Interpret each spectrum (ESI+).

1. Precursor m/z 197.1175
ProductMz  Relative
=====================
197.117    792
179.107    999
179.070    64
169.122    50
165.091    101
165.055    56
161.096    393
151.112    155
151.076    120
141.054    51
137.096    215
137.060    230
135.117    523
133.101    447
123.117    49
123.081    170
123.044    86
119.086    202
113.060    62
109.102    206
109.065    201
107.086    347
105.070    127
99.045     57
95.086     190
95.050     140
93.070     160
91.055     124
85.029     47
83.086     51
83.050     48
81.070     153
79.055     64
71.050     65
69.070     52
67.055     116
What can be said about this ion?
[M+H]+ of C11H16O3. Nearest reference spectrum Loliolide, C12(C)CC(O)CC(C)(C)C1=CC(=O)O2; the fit is partial, so an isomer is as likely. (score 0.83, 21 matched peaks). Elutes at 6.0 min.
Annotated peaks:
- 197.117 C11H17O3+ (precursor)
- 179.107 C11H15O2+ (H2O lost)
- 169.122 C10H17O2+ (CO lost)
- 161.096 C11H13O+ (2 H2O lost)
- 151.112 C10H15O+ (CH2O2 lost)
- 151.076 C9H11O2+ (C2H6O lost)
- 137.096 C9H13O+ (C2H4O2 lost)
- 137.060 C8H9O2+ (C3H8O lost)
- 135.117 C10H15+ (CH2O3 lost)
- 133.101 C10H13+ (CH2O2 + H2O lost)
- 123.117 C9H15+ (C2H2O3 lost)
- 123.081 C8H11O+ (C3H6O2 lost)
- 123.044 C7H7O2+ (C4H10O lost)
- 119.086 C9H11+ (C2H6O3 lost)
- 113.060 C6H9O2+ (C5H8O lost)
- 109.102 C8H13+ (C3H4O3 lost)
- 109.065 C7H9O+ (C4H8O2 lost)
- 107.086 C8H11+ (C3H6O3 lost)
- 105.070 C8H9+ (C3H8O3 lost)
- 99.045 C5H7O2+ (C6H10O lost)
- 95.086 C7H11+
- 95.050 C6H7O+
- 93.070 C7H9+
- 91.055 C7H7+
- 83.050 C5H7O+
- 81.070 C6H9+
- 79.055 C6H7+

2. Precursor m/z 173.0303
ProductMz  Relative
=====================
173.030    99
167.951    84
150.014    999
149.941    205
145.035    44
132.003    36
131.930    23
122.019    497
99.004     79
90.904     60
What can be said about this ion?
No confident match or formula. Elutes at 6.1 min.

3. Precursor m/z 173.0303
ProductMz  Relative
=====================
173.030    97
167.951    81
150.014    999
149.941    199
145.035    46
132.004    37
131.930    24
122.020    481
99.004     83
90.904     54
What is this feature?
Unknown. Elutes at 6.2 min.

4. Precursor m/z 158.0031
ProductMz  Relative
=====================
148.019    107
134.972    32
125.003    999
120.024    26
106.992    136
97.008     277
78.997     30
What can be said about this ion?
No confident match or formula. Elutes at 6.3 min.

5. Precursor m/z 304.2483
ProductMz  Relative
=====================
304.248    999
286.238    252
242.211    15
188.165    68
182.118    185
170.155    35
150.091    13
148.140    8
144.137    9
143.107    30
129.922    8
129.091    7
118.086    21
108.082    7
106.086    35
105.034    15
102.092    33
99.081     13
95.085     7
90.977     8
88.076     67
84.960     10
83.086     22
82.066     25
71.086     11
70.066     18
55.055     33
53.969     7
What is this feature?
Composition C16H34NO4+; not identified further. Confidence 0.97. Elutes at 6.4 min.
Annotated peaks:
- 304.248 C16H34NO4+ (precursor)
- 286.238 C16H32NO3+ (H2O lost)
- 188.165 C10H22NO2+
- 170.155 C10H20NO+
- 150.091 C9H12NO+
- 143.107 C8H15O2+
- 118.086 C5H12NO2+
- 106.086 C4H12NO2+
- 105.034 C7H5O+
- 102.092 C5H12NO+
- 99.081 C6H11O+
- 88.076 C4H10NO+
- 83.086 C6H11+
- 82.066 C5H8N+
- 71.086 C5H11+
- 70.066 C4H8N+
- 55.055 C4H7+

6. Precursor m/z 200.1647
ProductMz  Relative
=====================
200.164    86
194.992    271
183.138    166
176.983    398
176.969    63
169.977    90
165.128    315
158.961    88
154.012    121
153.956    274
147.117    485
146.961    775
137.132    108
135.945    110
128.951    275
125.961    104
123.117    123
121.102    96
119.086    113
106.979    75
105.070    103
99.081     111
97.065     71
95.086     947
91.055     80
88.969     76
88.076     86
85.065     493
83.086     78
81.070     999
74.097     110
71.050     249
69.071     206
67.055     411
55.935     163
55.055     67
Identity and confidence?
Composition C11H22NO2+; not identified further. Confidence 0.94. Elutes at 6.4 min.
Possible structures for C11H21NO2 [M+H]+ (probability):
- 10-oxoundecanamide, CC(=O)CCCCCCCCC(N)=O 0.14
- 11-oxoundecanamide, NC(=O)CCCCCCCCCC=O 0.08
- something else 0.78
Annotated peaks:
- 200.164 C11H22NO2+ (precursor)
- 183.138 C11H19O2+ (NH3 lost)
- 165.128 C11H17O+ (H2O + NH3 lost)
- 147.117 C11H15+ (2 H2O + NH3 lost)
- 137.132 C10H17+ (CH5NO2 lost)
- 123.117 C9H15+ (C2H7NO2 lost)
- 121.102 C9H13+ (C2H9NO2 lost)
- 119.086 C9H11+ (C2H11NO2 lost)
- 105.070 C8H9+ (C3H13NO2 lost)
- 99.081 C6H11O+
- 97.065 C6H9O+
- 95.086 C7H11+
- 91.055 C7H7+
- 88.076 C4H10NO+
- 85.065 C5H9O+
- 83.086 C6H11+
- 81.070 C6H9+
- 74.097 C4H12N+
- 71.050 C4H7O+
- 69.071 C5H9+
- 67.055 C5H7+
- 55.055 C4H7+

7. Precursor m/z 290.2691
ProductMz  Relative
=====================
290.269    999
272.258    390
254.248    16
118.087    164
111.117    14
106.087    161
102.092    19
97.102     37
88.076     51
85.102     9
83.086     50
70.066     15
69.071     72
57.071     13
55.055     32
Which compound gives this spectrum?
Likely formula C16H35NO3 ([M+H]+, ion C16H36NO3+). Likely class: Organonitrogen compounds. Confidence 0.99. Elutes at 6.4 min.
Possible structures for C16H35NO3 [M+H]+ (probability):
- 1-[bis(2-hydroxyethyl)amino]dodecan-2-ol, CCCCCCCCCCC(O)CN(CCO)CCO 0.14
- something else 0.86
Annotated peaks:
- 290.269 C16H36NO3+ (precursor)
- 272.258 C16H34NO2+ (H2O lost)
- 254.248 C16H32NO+ (2 H2O lost)
- 118.087 C5H12NO2+
- 106.087 C4H12NO2+
- 102.092 C5H12NO+
- 97.102 C7H13+
- 88.076 C4H10NO+
- 83.086 C6H11+
- 69.071 C5H9+
- 55.055 C4H7+

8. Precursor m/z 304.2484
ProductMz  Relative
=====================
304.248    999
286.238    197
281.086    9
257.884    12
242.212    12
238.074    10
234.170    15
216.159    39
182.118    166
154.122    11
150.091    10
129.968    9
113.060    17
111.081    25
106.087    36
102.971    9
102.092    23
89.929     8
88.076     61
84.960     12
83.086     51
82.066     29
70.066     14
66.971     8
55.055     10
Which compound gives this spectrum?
Composition C16H34NO4+; not identified further. Confidence 0.97. Elutes at 6.5 min.
Annotated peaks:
- 304.248 C16H34NO4+ (precursor)
- 286.238 C16H32NO3+ (H2O lost)
- 242.212 C14H28NO2+ (C2H6O2 lost)
- 234.170 C11H24NO4+ (C5H10 lost)
- 216.159 C11H22NO3+ (C5H12O lost)
- 150.091 C9H12NO+
- 113.060 C6H9O2+
- 111.081 C7H11O+
- 106.087 C4H12NO2+
- 102.092 C5H12NO+
- 88.076 C4H10NO+
- 83.086 C6H11+
- 82.066 C5H8N+
- 70.066 C4H8N+
- 55.055 C4H7+

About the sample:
Method: laboratory 7
Run type: blank
Project: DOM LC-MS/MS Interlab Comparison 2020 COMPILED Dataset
